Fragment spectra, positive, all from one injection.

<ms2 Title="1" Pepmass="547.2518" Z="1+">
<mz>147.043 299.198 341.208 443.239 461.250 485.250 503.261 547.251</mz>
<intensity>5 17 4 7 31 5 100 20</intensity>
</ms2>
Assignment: Ion C27H40NaO10+, likely [M+Na]+ of C27H40O10; structure open. RT 720 s.
Fragment ions: m/z 147.043 C9H7O2+ | m/z 299.198 C18H28NaO2+ | m/z 341.208 C20H30NaO3+ | m/z 443.239 C24H36NaO6+ | m/z 461.250 C24H38NaO7+ | m/z 485.250 C26H38NaO7+ | m/z 503.261 C26H40NaO8+ | m/z 547.251 C27H40NaO10+ precursor

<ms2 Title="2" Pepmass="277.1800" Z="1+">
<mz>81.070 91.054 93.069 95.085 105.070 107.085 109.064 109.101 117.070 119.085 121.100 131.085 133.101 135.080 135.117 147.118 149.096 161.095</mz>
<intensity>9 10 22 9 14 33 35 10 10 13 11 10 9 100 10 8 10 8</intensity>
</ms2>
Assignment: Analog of Allethrin (C=CCC1=C(C)C(OC(=O)C2C(C=C(C)C)C2(C)C)CC1=O); mass difference -26.0157, -C2H2. 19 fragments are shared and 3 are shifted. So [M+H]+ of C17H24O3. The formula is firmer than the structure. RT 730 s.
Fragment ions: m/z 81.070 C6H9+ | m/z 91.054 C7H7+ | m/z 93.069 C7H9+ | m/z 95.085 C7H11+ | m/z 105.070 C8H9+ | m/z 107.085 C8H11+ | m/z 109.064 C7H9O+ | m/z 109.101 C8H13+ | m/z 117.070 C9H9+ | m/z 119.085 C9H11+ | m/z 121.100 C9H13+ | m/z 131.085 C10H11+ | m/z 133.101 C10H13+ | m/z 135.080 C9H11O+ | m/z 135.117 C10H15+ | m/z 149.096 C10H13O+ | m/z 161.095 C11H13O+

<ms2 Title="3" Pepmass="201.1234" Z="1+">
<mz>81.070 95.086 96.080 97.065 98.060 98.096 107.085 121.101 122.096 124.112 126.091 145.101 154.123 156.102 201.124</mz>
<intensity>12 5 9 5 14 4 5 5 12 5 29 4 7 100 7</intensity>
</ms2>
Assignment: Composition C9H17N2O3+; not identified further. RT 736 s.
Fragment ions: m/z 81.070 C6H9+ | m/z 95.086 C7H11+ | m/z 96.080 C6H10N+ | m/z 97.065 C6H9O+ | m/z 98.060 C5H8NO+ | m/z 98.096 C6H12N+ | m/z 107.085 C8H11+ | m/z 122.096 C8H12N+ | m/z 124.112 C8H14N+ | m/z 126.091 C7H12NO+ | m/z 156.102 C8H14NO2+ | m/z 201.124 C9H17N2O3+ precursor

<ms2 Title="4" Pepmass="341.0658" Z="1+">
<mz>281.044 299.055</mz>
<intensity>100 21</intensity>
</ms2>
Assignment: Composition C18H13O7+; not identified further. RT 739 s.
Fragment ions: m/z 281.044 C16H9O5+

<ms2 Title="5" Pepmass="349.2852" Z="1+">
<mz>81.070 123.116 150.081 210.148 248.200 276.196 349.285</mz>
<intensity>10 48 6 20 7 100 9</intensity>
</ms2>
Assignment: Ion C21H37N2O2+, likely [M+H]+ of C21H36N2O2; structure open. RT 744 s.
Fragment ions: m/z 81.070 C6H9+ | m/z 123.116 C9H15+ | m/z 210.148 C12H20NO2+ | m/z 248.200 C16H26NO+ | m/z 276.196 C17H26NO2+ | m/z 349.285 C21H37N2O2+ precursor

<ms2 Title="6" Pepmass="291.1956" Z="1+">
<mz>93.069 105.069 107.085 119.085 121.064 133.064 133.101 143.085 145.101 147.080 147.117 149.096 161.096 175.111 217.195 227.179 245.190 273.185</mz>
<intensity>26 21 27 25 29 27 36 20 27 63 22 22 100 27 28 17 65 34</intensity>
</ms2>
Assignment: Level 3: related to the [M+H-H2O]+ ion of 7-hydroxy-1,4a-dimethyl-9-oxo-7-propan-2-yl-2,3,4,4b,5,6,10,10a-octahydrophenanthrene-1-carboxylic acid, CC(C)C1(O)C=C2C(=O)CC3C(C)(C(=O)O)CCCC3(C)C2CC1, with -C2H2 (-26.0157 Da). 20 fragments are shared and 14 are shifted. Ion formula C18H27O3+. The link is tentative. RT 764 s.
Fragment ions: m/z 93.069 C7H9+ | m/z 105.069 C8H9+ | m/z 107.085 C8H11+ | m/z 119.085 C9H11+ | m/z 121.064 C8H9O+ | m/z 133.064 C9H9O+ | m/z 133.101 C10H13+ | m/z 143.085 C11H11+ | m/z 145.101 C11H13+ | m/z 147.080 C10H11O+ | m/z 147.117 C11H15+ | m/z 149.096 C10H13O+ | m/z 161.096 C11H13O+ | m/z 175.111 C12H15O+ | m/z 217.195 C16H25+ | m/z 227.179 C17H23+ | m/z 245.190 C17H25O+ | m/z 273.185 C18H25O2+

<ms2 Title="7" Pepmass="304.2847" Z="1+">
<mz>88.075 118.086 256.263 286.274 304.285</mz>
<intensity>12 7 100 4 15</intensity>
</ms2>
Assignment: Composition C17H38NO3+; not identified further. Likely class: Organonitrogen compounds. RT 776 s.
Fragment ions: m/z 88.075 C4H10NO+ | m/z 118.086 C5H12NO2+ | m/z 256.263 C16H34NO+ | m/z 304.285 C17H38NO3+ precursor

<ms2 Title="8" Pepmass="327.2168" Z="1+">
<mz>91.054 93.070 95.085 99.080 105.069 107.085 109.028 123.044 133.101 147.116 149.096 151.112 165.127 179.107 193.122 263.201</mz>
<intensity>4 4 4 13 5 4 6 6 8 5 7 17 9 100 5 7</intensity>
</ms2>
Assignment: Composition C18H31O5+; not identified further. RT 822 s.
Fragment ions: m/z 91.054 C7H7+ | m/z 93.070 C7H9+ | m/z 95.085 C7H11+ | m/z 99.080 C6H11O+ | m/z 105.069 C8H9+ | m/z 107.085 C8H11+ | m/z 109.028 C6H5O2+ | m/z 123.044 C7H7O2+ | m/z 133.101 C10H13+ | m/z 147.116 C11H15+ | m/z 149.096 C10H13O+ | m/z 151.112 C10H15O+ | m/z 165.127 C11H17O+ | m/z 179.107 C11H15O2+ | m/z 193.122 C12H17O2+

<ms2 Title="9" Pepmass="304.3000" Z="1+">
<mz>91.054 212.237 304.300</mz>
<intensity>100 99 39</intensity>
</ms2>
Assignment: Composition C21H38N+; not identified further. Likely class: Benzene and substituted derivatives. RT 841 s.
Fragment ions: m/z 91.054 C7H7+ | m/z 212.237 C14H30N+ | m/z 304.300 C21H38N+ precursor

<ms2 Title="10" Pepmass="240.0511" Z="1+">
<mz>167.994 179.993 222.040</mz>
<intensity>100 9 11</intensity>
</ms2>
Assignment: Ion C11H14NOS2+, likely [M+H]+ of C11H13NOS2; structure open. RT 845 s.
Fragment ions: m/z 167.994 C7H6NS2+ | m/z 179.993 C8H6NS2+ | m/z 222.040 C11H12NS2+

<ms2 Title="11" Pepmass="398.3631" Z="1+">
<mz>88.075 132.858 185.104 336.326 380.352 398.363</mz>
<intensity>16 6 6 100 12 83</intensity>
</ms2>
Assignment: Composition C24H48NO3+; not identified further. RT 847 s.
Structure candidates for C24H47NO3 [M+H]+, most likely first: CC(=CC(=O)N(CCO)CCO)CCCC(C)CCCC(C)CCCC(C)C: 14% | none of these: 86%
Fragment ions: m/z 88.075 C4H10NO+ | m/z 336.326 C22H42NO+ | m/z 380.352 C24H46NO2+ | m/z 398.363 C24H48NO3+ precursor

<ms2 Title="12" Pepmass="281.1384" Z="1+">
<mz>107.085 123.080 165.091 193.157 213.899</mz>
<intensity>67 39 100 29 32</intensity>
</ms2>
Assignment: Composition C15H21O5+; not identified further. RT 863 s.
Fragment ions: m/z 107.085 C8H11+ | m/z 123.080 C8H11O+ | m/z 165.091 C10H13O2+ | m/z 193.157 C13H21O+

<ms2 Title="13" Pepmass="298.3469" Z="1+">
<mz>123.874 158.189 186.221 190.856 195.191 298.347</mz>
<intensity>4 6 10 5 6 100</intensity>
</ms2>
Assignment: Composition C20H44N+; not identified further. Likely class: Organonitrogen compounds. RT 867 s.
Fragment ions: m/z 158.189 C10H24N+ | m/z 186.221 C12H28N+ | m/z 298.347 C20H44N+ precursor

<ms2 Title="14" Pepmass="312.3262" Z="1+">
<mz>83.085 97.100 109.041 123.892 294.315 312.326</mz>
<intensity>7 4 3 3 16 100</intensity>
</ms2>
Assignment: Ion C20H42NO+, likely [M+H]+ of C20H41NO; structure open. RT 870 s.
Fragment ions: m/z 83.085 C6H11+ | m/z 97.100 C7H13+ | m/z 294.315 C20H40N+ | m/z 312.326 C20H42NO+ precursor

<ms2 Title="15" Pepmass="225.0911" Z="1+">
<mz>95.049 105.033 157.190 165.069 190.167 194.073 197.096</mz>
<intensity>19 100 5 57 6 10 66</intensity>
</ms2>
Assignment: Composition C15H13O2+; not identified further. RT 894 s.
Structure candidates for C15H14O3 [M+H-H2O]+, most likely first: methyl 2-hydroxy-2,2-diphenylacetate, COC(=O)C(O)(c1ccccc1)c1ccccc1: 12% | 2-hydroxy-2-methoxy-1,2-diphenylethanone, COC(O)(C(=O)c1ccccc1)c1ccccc1 (in silico): 6% | none of these: 82%
Fragment ions: m/z 95.049 C6H7O+ | m/z 105.033 C7H5O+ | m/z 165.069 C13H9+ | m/z 197.096 C14H13O+

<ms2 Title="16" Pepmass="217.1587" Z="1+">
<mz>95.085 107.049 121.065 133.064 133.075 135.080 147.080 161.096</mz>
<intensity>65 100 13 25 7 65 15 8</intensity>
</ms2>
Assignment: Composition C15H21O+; not identified further. RT 926 s.
Fragment ions: m/z 95.085 C7H11+ | m/z 107.049 C7H7O+ | m/z 121.065 C8H9O+ | m/z 133.064 C9H9O+ | m/z 135.080 C9H11O+ | m/z 147.080 C10H11O+ | m/z 161.096 C11H13O+

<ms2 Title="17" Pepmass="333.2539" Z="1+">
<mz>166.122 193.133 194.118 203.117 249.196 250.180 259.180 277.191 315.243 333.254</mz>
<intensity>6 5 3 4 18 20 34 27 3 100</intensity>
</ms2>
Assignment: Ion C20H33N2O2+, likely [M+H]+ of C20H32N2O2; structure open. Likely class: Benzene and substituted derivatives. RT 927 s.
Structure candidates for C20H32N2O2 [M+H]+, most likely first: CC(C)(C)C(=O)Nc1cc(NC(=O)C(C)(C)C)cc(C(C)(C)C)c1 (in silico): 20% | none of these: 80%
Fragment ions: m/z 166.122 C10H16NO+ | m/z 193.133 C11H17N2O+ | m/z 203.117 C12H15N2O+ | m/z 249.196 C15H25N2O+ | m/z 250.180 C15H24NO2+ | m/z 259.180 C16H23N2O+ | m/z 277.191 C16H25N2O2+ | m/z 333.254 C20H33N2O2+ precursor

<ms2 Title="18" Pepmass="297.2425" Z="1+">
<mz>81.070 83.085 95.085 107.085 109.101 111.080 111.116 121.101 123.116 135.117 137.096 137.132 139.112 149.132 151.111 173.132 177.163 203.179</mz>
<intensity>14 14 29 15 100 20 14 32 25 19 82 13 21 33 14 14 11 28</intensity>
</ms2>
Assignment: Composition C18H33O3+; not identified further. RT 942 s.
Fragment ions: m/z 81.070 C6H9+ | m/z 83.085 C6H11+ | m/z 95.085 C7H11+ | m/z 107.085 C8H11+ | m/z 109.101 C8H13+ | m/z 111.080 C7H11O+ | m/z 111.116 C8H15+ | m/z 121.101 C9H13+ | m/z 123.116 C9H15+ | m/z 135.117 C10H15+ | m/z 137.096 C9H13O+ | m/z 137.132 C10H17+ | m/z 139.112 C9H15O+ | m/z 149.132 C11H17+ | m/z 151.111 C10H15O+ | m/z 177.163 C13H21+ | m/z 203.179 C15H23+

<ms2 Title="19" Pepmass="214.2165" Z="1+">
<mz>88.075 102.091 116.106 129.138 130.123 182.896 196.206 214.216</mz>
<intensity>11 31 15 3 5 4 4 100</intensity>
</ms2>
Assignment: Ion C13H28NO+, likely [M+H]+ of C13H27NO; structure open. Likely class: Fatty Acyls. RT 949 s.
Structure candidates for C13H27NO [M+H]+, most likely first: N-methyldodecanamide, CCCCCCCCCCCC(=O)NC: 13% | Tridecanamide, CCCCCCCCCCCCC(N)=O: 6% | none of these: 81%
Fragment ions: m/z 88.075 C4H10NO+ | m/z 102.091 C5H12NO+ | m/z 116.106 C6H14NO+ | m/z 130.123 C7H16NO+ | m/z 196.206 C13H26N+ | m/z 214.216 C13H28NO+ precursor

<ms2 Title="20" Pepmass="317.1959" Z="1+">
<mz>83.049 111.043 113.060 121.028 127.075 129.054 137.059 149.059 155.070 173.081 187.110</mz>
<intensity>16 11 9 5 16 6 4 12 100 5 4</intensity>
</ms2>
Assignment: Best ion formula, uncertain: C16H29O6+. RT 950 s.
Structure candidates for C16H30O7 [M+H-H2O]+, most likely first: 6-[2-[2-(2-butoxyethoxy)ethoxy]ethoxy]-6-oxohexanoic acid, CCCCOCCOCCOCCOC(=O)CCCCC(=O)O: 18% | CCCCOCCOCCOC(=O)CCCCC(=O)OCCO (in silico): 6% | none of these: 76%
Fragment ions: m/z 83.049 C5H7O+ | m/z 111.043 C6H7O2+ | m/z 113.060 C6H9O2+ | m/z 121.028 C7H5O2+ | m/z 127.075 C7H11O2+ | m/z 129.054 C6H9O3+ | m/z 137.059 C8H9O2+ | m/z 149.059 C9H9O2+ | m/z 155.070 C8H11O3+ | m/z 173.081 C8H13O4+ | m/z 187.110 C13H15O+

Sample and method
MS platform: Orbitrap Fusion
Run details: method: HSS T3 reversed-phase LC, positive ESI, Orbitrap Fusion; run type: pooled QC
Data set: Sorghum Root Metabolomics
Keywords: Sorghum, root, plant
